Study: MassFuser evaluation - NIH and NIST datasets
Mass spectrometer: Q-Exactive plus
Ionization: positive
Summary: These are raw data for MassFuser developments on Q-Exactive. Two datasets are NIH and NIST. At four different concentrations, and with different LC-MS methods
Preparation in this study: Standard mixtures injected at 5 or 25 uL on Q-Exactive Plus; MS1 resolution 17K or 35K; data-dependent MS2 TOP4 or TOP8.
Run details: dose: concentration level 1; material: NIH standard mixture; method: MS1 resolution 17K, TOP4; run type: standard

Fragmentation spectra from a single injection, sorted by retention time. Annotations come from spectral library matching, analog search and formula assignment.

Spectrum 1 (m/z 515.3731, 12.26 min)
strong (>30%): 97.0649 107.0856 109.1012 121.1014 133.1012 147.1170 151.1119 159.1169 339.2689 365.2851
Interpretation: C32H51O5+; most likely C32H50O5 as [M+H]+. No structure assigned. Likely class: Prenol lipids.
Annotated peaks: 365.2851 = C26H37O+; 339.2689 = C24H35O+; 159.1169 = C12H15+; 151.1119 = C10H15O+; 147.1170 = C11H15+; 133.1012 = C10H13+; 121.1014 = C9H13+; 109.1012 = C8H13+; 107.0856 = C8H11+; 97.0649 = C6H9O+
Candidates, with the chance of each: Alisol B 23-acetate, CC(=O)OC(CC(C)C1=C2CC(O)C3C4(C)CCC(=O)C(C)(C)C4CCC3(C)C2(C)CC1)C1OC1(C)C as [M+H]+ (6%); alisol A 24-acetate, CC(=O)OC(C(O)CC(C)C1=C2CC(O)C3C4(C)CCC(=O)C(C)(C)C4CCC3(C)C2(C)CC1)C(C)(C)O as [M+H-H2O]+ (6%); something else (88%)

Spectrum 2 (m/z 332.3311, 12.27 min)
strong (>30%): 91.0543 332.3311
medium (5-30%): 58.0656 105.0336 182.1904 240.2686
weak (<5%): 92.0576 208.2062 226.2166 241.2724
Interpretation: Composition C23H42N+; not identified further. Likely class: Benzene and substituted derivatives.
Annotated peaks: 332.3311 = precursor; 240.2686 = C16H34N+ (loss of C7H8); 182.1904 = C12H24N+; 91.0543 = C7H7+; 58.0656 = C3H8N+

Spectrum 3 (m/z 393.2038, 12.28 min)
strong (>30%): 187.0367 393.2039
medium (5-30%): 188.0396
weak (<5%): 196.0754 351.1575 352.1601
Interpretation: C23H30NaO4+; most likely C23H30O4 as [M+Na]+. No structure assigned.
Annotated peaks: 393.2039 = precursor; 187.0367 = C9H8NaO3+

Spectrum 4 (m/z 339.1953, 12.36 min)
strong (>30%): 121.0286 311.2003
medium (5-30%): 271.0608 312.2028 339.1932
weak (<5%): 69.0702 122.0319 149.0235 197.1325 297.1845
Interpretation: Ion formula probably C22H27O3+.
Annotated peaks: 339.1932 = precursor; 311.2003 = C21H27O2+ (loss of CO); 121.0286 = C7H5O2+

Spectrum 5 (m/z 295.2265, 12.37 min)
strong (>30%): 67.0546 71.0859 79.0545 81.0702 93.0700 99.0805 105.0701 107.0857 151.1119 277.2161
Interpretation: C18H31O3+; most likely C18H30O3 as [M+H]+. No structure assigned. Likely class: Fatty Acyls.
Annotated peaks: 277.2161 = C18H29O2+ (loss of H2O); 151.1119 = C10H15O+; 107.0857 = C8H11+; 105.0701 = C8H9+; 99.0805 = C6H11O+; 93.0700 = C7H9+; 81.0702 = C6H9+; 79.0545 = C6H7+; 71.0859 = C5H11+; 67.0546 = C5H7+

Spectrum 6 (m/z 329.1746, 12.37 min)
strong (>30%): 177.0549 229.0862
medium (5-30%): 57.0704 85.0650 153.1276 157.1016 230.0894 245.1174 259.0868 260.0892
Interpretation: Composition C20H25O4+; not identified further. Likely class: Coumarins and derivatives.
Annotated peaks: 245.1174 = C15H17O3+ (loss of C5H8O); 229.0862 = C14H13O3+; 177.0549 = C10H9O3+; 157.1016 = C12H13+; 153.1276 = C10H17O+; 85.0650 = C5H9O+; 57.0704 = C4H9+

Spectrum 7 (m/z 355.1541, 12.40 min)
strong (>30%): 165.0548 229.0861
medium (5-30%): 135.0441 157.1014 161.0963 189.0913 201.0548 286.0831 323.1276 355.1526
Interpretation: Composition C21H23O5+; not identified further.
Annotated peaks: 355.1526 = precursor; 323.1276 = C20H19O4+ (loss of CH4O); 286.0831 = C16H14O5+•; 229.0861 = C14H13O3+; 201.0548 = C12H9O3+; 189.0913 = C12H13O2+; 165.0548 = C9H9O3+; 161.0963 = C11H13O+; 157.1014 = C12H13+; 135.0441 = C8H7O2+

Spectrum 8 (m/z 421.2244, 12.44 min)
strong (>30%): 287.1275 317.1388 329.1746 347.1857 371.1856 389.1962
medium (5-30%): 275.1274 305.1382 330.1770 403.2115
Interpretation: No confident match or formula.

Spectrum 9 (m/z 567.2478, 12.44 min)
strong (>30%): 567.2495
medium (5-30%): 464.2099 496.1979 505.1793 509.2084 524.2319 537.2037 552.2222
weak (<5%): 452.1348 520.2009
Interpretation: Unknown.

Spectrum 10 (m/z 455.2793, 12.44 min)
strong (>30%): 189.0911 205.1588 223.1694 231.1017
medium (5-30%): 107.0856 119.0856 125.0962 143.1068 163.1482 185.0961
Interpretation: Composition C28H39O5+; not identified further.
Annotated peaks: 231.1017 = C14H15O3+; 223.1694 = C14H23O2+; 205.1588 = C14H21O+; 189.0911 = C12H13O2+; 185.0961 = C13H13O+; 163.1482 = C12H19+; 143.1068 = C8H15O2+; 125.0962 = C8H13O+; 119.0856 = C9H11+; 107.0856 = C8H11+

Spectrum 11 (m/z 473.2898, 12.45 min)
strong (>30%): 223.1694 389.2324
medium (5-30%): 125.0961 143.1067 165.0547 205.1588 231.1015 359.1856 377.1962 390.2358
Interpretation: Composition C28H41O6+; not identified further.
Annotated peaks: 389.2324 = C23H33O5+ (loss of C5H8O); 377.1962 = C21H29O6+ (loss of C7H12); 359.1856 = C21H27O5+; 231.1015 = C14H15O3+; 223.1694 = C14H23O2+; 205.1588 = C14H21O+; 165.0547 = C9H9O3+; 143.1067 = C8H15O2+; 125.0961 = C8H13O+

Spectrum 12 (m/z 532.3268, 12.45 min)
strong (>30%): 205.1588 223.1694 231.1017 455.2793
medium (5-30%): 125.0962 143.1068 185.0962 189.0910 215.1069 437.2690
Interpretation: C30H46NO7+; most likely C30H42O7 as [M+NH4]+. No structure assigned.
Annotated peaks: 455.2793 = C28H39O5+ (loss of C2H7NO2); 437.2690 = C28H37O4+ (loss of C2H9NO3); 231.1017 = C14H15O3+; 223.1694 = C14H23O2+; 215.1069 = C14H15O2+; 205.1588 = C14H21O+; 189.0910 = C12H13O2+; 185.0962 = C13H13O+; 143.1068 = C8H15O2+; 125.0962 = C8H13O+
Candidates for C30H42O7 [M+NH4]+, with the chance of each: Stemphone C, CC=C(C)C(OC(C)=O)C(C)C1=CC(=O)C2=C(OC3(C)CCC4OC(C(C)(C)O)CCC4(C)C3C2)C1=O (43%); Anhydrocochlioquinone A, CCC(C)C(OC(C)=O)C(C)C1=CC(=O)C2=C(OC3C(=C2)C2(C)CCC(C(C)(C)O)OC2CC3C)C1=O (6%); something else (51%)

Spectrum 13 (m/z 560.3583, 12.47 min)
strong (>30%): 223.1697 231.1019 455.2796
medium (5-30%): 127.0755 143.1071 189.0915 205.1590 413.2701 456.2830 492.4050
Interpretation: C32H50NO7+; most likely C32H46O7 as [M+NH4]+. No structure assigned.
Annotated peaks: 455.2796 = C28H39O5+; 413.2701 = C26H37O4+; 231.1019 = C14H15O3+; 223.1697 = C14H23O2+; 205.1590 = C14H21O+; 189.0915 = C12H13O2+; 143.1071 = C8H15O2+; 127.0755 = C7H11O2+
Candidates for C32H46O7 [M+NH4]+, with the chance of each: CC=C(C)C(OC(=O)CCC)C(C)C1=CC(=O)C2=C(OC3(C)CCC4OC(C(C)(C)O)CCC4(C)C3C2)C1=O (22%); something else (78%)

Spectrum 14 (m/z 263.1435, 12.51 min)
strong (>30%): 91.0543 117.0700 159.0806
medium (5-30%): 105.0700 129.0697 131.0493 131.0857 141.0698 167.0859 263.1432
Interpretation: Composition C19H19O+; not identified further. Likely class: Diarylheptanoids.
Annotated peaks: 263.1432 = precursor; 167.0859 = C13H11+ (loss of C6H8O); 159.0806 = C11H11O+; 141.0698 = C11H9+; 131.0857 = C10H11+; 131.0493 = C9H7O+; 129.0697 = C10H9+; 117.0700 = C9H9+; 105.0700 = C8H9+; 91.0543 = C7H7+

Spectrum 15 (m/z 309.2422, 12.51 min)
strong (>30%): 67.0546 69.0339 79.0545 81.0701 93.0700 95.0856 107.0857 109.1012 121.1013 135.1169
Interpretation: Composition C19H33O3+; not identified further.
Annotated peaks: 135.1169 = C10H15+; 121.1013 = C9H13+; 109.1012 = C8H13+; 107.0857 = C8H11+; 95.0856 = C7H11+; 93.0700 = C7H9+; 81.0701 = C6H9+; 79.0545 = C6H7+; 69.0339 = C4H5O+; 67.0546 = C5H7+

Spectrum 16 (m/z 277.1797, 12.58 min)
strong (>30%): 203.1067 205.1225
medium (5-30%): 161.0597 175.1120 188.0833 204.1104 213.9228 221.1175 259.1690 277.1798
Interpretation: Composition C17H25O3+; not identified further. Possibly formed in the source.
Annotated peaks: 277.1798 = precursor; 259.1690 = C17H23O2+ (loss of H2O); 221.1175 = C13H17O3+ (loss of C4H8); 205.1225 = C13H17O2+ (loss of C4H8O); 203.1067 = C13H15O2+ (loss of C4H10O); 188.0833 = C12H12O2+•; 175.1120 = C12H15O+; 161.0597 = C10H9O2+

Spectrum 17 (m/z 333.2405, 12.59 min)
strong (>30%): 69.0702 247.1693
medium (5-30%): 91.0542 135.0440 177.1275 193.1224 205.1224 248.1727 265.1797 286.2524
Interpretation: Composition C19H34NaO3+; not identified further. Another ion of the same compound would help confirm this.
Annotated peaks: 193.1224 = C12H17O2+; 177.1275 = C12H17O+; 91.0542 = C7H7+; 69.0702 = C5H9+

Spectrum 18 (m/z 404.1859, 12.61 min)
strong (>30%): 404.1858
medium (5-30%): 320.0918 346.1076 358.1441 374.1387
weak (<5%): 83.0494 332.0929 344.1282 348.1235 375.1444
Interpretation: Composition C25H26NO4+; not identified further.
Annotated peaks: 404.1858 = precursor; 374.1387 = C23H20NO4+ (loss of C2H6); 358.1441 = C23H20NO3+ (loss of C2H6O); 348.1235 = C21H18NO4+ (loss of C4H8); 346.1076 = C21H16NO4+ (loss of C4H10); 344.1282 = C22H18NO3+ (loss of C3H8O); 332.0929 = C20H14NO4+ (loss of C5H12); 320.0918 = C19H14NO4+ (loss of C6H12); 83.0494 = C5H7O+
Candidates for C25H26NO4 [M]+, with the chance of each: COc1ccc2c(CC=C(C)C)c3[n+](cc2c1OC)CCc1cc2c(cc1-3)OCO2 (18%); something else (82%)

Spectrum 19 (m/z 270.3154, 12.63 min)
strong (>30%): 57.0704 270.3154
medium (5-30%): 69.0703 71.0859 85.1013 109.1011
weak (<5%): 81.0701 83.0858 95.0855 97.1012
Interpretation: Composition C18H40N+; not identified further. Likely class: Organonitrogen compounds.
Annotated peaks: 270.3154 = precursor; 97.1012 = C7H13+; 85.1013 = C6H13+; 83.0858 = C6H11+; 71.0859 = C5H11+; 69.0703 = C5H9+; 57.0704 = C4H9+

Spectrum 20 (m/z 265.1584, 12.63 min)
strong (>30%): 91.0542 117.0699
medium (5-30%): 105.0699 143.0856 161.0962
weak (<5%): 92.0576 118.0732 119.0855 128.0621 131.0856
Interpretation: Composition C19H21O+; not identified further.
Annotated peaks: 161.0962 = C11H13O+; 143.0856 = C11H11+; 117.0699 = C9H9+; 105.0699 = C8H9+; 91.0542 = C7H7+
Candidates, with the chance of each: DAH-3-Keto-4-en, O=C(C=CCCc1ccccc1)CCc1ccccc1 as [M+H]+ (17%); 5-hydroxy-1,7-diphenylheptan-3-one, O=C(CCc1ccccc1)CC(O)CCc1ccccc1 as [M+H-H2O]+ (3%); something else (80%)

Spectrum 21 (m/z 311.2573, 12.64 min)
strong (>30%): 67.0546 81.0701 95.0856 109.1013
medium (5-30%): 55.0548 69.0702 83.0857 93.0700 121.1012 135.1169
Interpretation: Composition C19H35O3+; not identified further. Likely class: Fatty Acyls.
Annotated peaks: 135.1169 = C10H15+; 121.1012 = C9H13+; 109.1013 = C8H13+; 95.0856 = C7H11+; 93.0700 = C7H9+; 83.0857 = C6H11+; 81.0701 = C6H9+; 69.0702 = C5H9+; 67.0546 = C5H7+; 55.0548 = C4H7+

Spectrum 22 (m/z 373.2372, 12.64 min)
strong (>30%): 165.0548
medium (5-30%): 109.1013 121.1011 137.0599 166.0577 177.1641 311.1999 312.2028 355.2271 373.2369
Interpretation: Level 2: LL-Z1272.Episilon | C23H32O4 | [M+H]+ | CC(=CCc1c(O)cc(C)c(C=O)c1O)CCC1(C)C(C)CCC(=O)C1C.
Annotated peaks: 373.2369 = precursor; 355.2271 = C23H31O3+ (loss of H2O); 177.1641 = C13H21+; 165.0548 = C9H9O3+ (*Cc1c(O)cc(C)c(C=O)c1O); 137.0599 = C8H9O2+; 121.1011 = C9H13+; 109.1013 = C8H13+

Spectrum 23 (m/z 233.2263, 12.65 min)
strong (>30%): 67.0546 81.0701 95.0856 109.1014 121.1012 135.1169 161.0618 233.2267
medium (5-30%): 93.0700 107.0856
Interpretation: Composition C17H29+; not identified further.
Annotated peaks: 233.2267 = precursor; 135.1169 = C10H15+ (loss of C7H14); 121.1012 = C9H13+; 109.1014 = C8H13+; 107.0856 = C8H11+; 95.0856 = C7H11+; 93.0700 = C7H9+; 81.0701 = C6H9+; 67.0546 = C5H7+
Candidates for C17H30O [M+H-H2O]+, with the chance of each: heptadeca-7,9,12-trien-6-ol, CCCCC=CCC=CC=CC(O)CCCCC (10%); C=CCCCCCC(O)C=CC=CCCCCC (in silico) (4%); something else (86%)

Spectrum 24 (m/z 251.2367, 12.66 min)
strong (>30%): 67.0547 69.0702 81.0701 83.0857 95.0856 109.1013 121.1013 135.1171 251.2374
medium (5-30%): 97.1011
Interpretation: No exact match. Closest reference: FA 18:1 ([M+H-H2O]+ 265.2526), shifted by -14.0157 (-CH2). Ion formula C17H31O+.
Annotated peaks: 251.2374 = precursor; 135.1171 = C10H15+; 121.1013 = C9H13+; 109.1013 = C8H13+; 97.1011 = C7H13+; 95.0856 = C7H11+; 83.0857 = C6H11+; 81.0701 = C6H9+; 69.0702 = C5H9+; 67.0547 = C5H7+

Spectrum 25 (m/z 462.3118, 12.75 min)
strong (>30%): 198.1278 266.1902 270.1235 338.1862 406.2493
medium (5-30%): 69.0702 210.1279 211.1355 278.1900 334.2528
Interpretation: Level 2: echinulin | C29H39N3O2 | [M+H]+ | C=CC(C)(C)c1[nH]c2c(CC=C(C)C)cc(CC=C(C)C)cc2c1CC1NC(=O)C(C)NC1=O.
Annotated peaks: 406.2493 = C25H32N3O2+ (loss of C4H8); 338.1862 = C20H24N3O2+; 334.2528 = C24H32N+; 278.1900 = C20H24N+; 270.1235 = C15H16N3O2+; 266.1902 = C19H24N+; 211.1355 = C15H17N+•; 210.1279 = C15H16N+; 198.1278 = C14H16N+

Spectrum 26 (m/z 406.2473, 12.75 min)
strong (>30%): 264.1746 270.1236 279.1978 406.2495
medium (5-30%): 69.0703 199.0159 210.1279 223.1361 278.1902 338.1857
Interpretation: C25H32N3O2+; most likely C25H31N3O2 as [M+H]+. No structure assigned. Likely class: Carboxylic acids and derivatives.
Annotated peaks: 406.2495 = precursor; 338.1857 = C20H24N3O2+ (loss of C5H8); 279.1978 = C20H25N+•; 278.1902 = C20H24N+; 270.1236 = C15H16N3O2+; 264.1746 = C19H22N+; 223.1361 = C16H17N+•; 210.1279 = C15H16N+; 69.0703 = C5H9+

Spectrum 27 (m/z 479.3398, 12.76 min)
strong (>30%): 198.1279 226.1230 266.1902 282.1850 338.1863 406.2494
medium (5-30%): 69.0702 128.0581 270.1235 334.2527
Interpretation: C29H43N4O2+; most likely C29H39N3O2 as [M+NH4]+. No structure assigned.
Annotated peaks: 406.2494 = C25H32N3O2+ (loss of C4H11N); 338.1863 = C20H24N3O2+; 334.2527 = C24H32N+; 282.1850 = C19H24NO+; 270.1235 = C15H16N3O2+; 266.1902 = C19H24N+; 226.1230 = C15H16NO+; 198.1279 = C14H16N+; 69.0702 = C5H9+
Candidates for C29H39N3O2 [M+NH4]+, with the chance of each: echinulin, C=CC(C)(C)c1[nH]c2c(CC=C(C)C)cc(CC=C(C)C)cc2c1CC1N=C(O)C(C)N=C1O (16%); something else (84%)

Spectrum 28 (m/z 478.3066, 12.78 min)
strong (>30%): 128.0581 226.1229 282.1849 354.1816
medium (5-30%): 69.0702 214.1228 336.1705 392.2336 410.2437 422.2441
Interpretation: C29H40N3O3+; most likely C29H39N3O3 as [M+H]+. No structure assigned.
Annotated peaks: 422.2441 = C25H32N3O3+ (loss of C4H8); 410.2437 = C24H32N3O3+ (loss of C5H8); 392.2336 = C24H30N3O2+ (loss of C5H10O); 354.1816 = C20H24N3O3+; 336.1705 = C20H22N3O2+; 282.1849 = C19H24NO+; 226.1229 = C15H16NO+; 214.1228 = C14H16NO+; 69.0702 = C5H9+

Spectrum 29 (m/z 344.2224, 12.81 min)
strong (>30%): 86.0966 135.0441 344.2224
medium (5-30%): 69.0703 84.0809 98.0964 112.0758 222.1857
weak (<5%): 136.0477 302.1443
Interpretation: [M+H]+, C21H29NO3, O=C(CCCCCCC=Cc1ccc2c(c1)OCO2)N1CCCCC1, Piperolein B [level 2].
Annotated peaks: 344.2224 = precursor; 222.1857 = C14H24NO+ (*C=CCCCCCCC(=O)N1CCCCC1); 135.0441 = C8H7O2+; 112.0758 = C6H10NO+ (*C(=O)N1CCCCC1); 98.0964 = C6H12N+; 86.0966 = C5H12N+ (*N1CCCCC1); 84.0809 = C5H10N+ tetrahydropyridinium (piperidine type); 69.0703 = C5H9+

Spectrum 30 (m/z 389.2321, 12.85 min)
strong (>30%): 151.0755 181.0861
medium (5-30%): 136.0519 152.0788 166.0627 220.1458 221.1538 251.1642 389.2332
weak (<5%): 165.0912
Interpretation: Composition C23H33O5+; not identified further.
Annotated peaks: 389.2332 = precursor; 251.1642 = C15H23O3+; 221.1538 = C14H21O2+; 181.0861 = C10H13O3+; 151.0755 = C9H11O2+

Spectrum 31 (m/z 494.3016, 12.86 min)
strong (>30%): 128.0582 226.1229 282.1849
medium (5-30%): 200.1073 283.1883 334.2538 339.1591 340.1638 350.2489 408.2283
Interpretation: C29H40N3O4+; most likely C29H39N3O4 as [M+H]+. No structure assigned.
Annotated peaks: 408.2283 = C24H30N3O3+ (loss of C5H10O); 350.2489 = C24H32NO+; 339.1591 = C21H23O4+; 334.2538 = C24H32N+; 282.1849 = C19H24NO+; 226.1229 = C15H16NO+; 200.1073 = C13H14NO+
Candidates for C29H39N3O4 [M+H]+, with the chance of each: C=CC(C)(C)C(=O)Nc1c(CC=C(C)C)cc(CC=C(C)C)cc1C(=O)CC1NC(=O)C(C)NC1=O (16%); something else (84%)

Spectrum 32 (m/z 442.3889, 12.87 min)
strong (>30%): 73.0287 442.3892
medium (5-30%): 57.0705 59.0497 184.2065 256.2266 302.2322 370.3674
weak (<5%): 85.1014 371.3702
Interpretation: Composition C26H52NO4+; not identified further.
Annotated peaks: 442.3892 = precursor; 370.3674 = C23H48NO2+ (loss of C3H4O2); 302.2322 = C16H32NO4+; 256.2266 = C15H30NO2+; 184.2065 = C12H26N+; 85.1014 = C6H13+; 73.0287 = C3H5O2+; 59.0497 = C3H7O+; 57.0705 = C4H9+

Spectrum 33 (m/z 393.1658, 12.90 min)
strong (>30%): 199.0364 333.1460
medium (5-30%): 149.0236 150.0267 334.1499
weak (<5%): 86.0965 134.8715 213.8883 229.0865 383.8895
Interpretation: C22H26NaO5+; most likely C22H26O5 as [M+Na]+. No structure assigned.
Annotated peaks: 333.1460 = C20H22NaO3+ (loss of C2H4O2); 229.0865 = C14H13O3+; 199.0364 = C10H8NaO3+; 149.0236 = C8H5O3+
Candidates for C22H26O5 [M+Na]+, with the chance of each: CC(=O)OC(CC=C(C)C)C(C)=CCOc1cc(=O)oc2cccc(C)c12 (6%); CC(=O)OCC(=CCOc1cc(=O)oc2cccc(C)c12)CCC=C(C)C (4%); something else (90%)

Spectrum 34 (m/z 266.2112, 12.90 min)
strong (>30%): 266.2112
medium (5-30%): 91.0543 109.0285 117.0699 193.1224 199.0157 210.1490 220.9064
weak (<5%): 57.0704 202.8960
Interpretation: C16H28NO2+; most likely C16H27NO2 as [M+H]+. No structure assigned.
Annotated peaks: 266.2112 = precursor; 210.1490 = C12H20NO2+ (loss of C4H8); 193.1224 = C12H17O2+ (loss of C4H11N); 117.0699 = C9H9+; 109.0285 = C6H5O2+; 91.0543 = C7H7+; 57.0704 = C4H9+

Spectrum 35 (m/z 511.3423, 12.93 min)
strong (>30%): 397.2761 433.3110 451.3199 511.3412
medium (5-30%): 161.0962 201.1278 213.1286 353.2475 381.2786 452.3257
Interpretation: Composition C32H47O5+; not identified further.
Annotated peaks: 511.3412 = precursor; 451.3199 = C30H43O3+ (loss of C2H4O2); 433.3110 = C30H41O2+ (loss of C2H6O3); 381.2786 = C26H37O2+; 353.2475 = C24H33O2+; 213.1286 = C15H17O+; 201.1278 = C14H17O+; 161.0962 = C11H13O+
Candidates for C32H46O5 [M+H]+, with the chance of each: CC(=O)OC(CC(C)C1=C2C=CC3C4(C)CCC(=O)C(C)(C)C4CCC3(C)C2(C)CC1=O)C1OC1(C)C (20%); something else (80%)

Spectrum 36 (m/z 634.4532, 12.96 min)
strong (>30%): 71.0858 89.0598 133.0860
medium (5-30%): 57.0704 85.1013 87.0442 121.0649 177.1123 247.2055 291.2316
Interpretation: Nonoxynol-9, C33H60O10, [M+NH4]+, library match (level 2). SMILES CCCCCCCCCc1ccc(OCCOCCOCCOCCOCCOCCOCCOCCOCCO)cc1.
Annotated peaks: 291.2316 = C19H31O2+ (*CCOCCOc1ccc(CCCCCCCCC)cc1); 247.2055 = C17H27O+ (*CCOc1ccc(CCCCCCCCC)cc1); 177.1123 = C8H17O4+ (*CCOCCOCCOCCO); 133.0860 = C6H13O3+ (*CCOCCOCCO); 121.0649 = C8H9O+; 89.0598 = C4H9O2+ (*CCOCCO); 87.0442 = C4H7O2+; 85.1013 = C6H13+ (*CCCCCC); 71.0858 = C5H11+ (*CCCCC); 57.0704 = C4H9+ (*CCCC)

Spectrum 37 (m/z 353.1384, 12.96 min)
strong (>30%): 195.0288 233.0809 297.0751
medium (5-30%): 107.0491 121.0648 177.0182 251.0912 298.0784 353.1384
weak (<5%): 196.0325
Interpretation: Composition C21H21O5+; not identified further.
Annotated peaks: 353.1384 = precursor; 297.0751 = C17H13O5+ (loss of C4H8); 251.0912 = C13H15O5+; 233.0809 = C13H13O4+; 195.0288 = C9H7O5+; 177.0182 = C9H5O4+; 121.0648 = C8H9O+; 107.0491 = C7H7O+

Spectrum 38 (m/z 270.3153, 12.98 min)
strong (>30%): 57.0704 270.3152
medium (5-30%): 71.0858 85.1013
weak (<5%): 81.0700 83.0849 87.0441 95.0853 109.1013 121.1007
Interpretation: Composition C18H40N+; not identified further. Likely class: Organonitrogen compounds.
Annotated peaks: 270.3152 = precursor; 85.1013 = C6H13+; 83.0849 = C6H11+; 71.0858 = C5H11+; 57.0704 = C4H9+
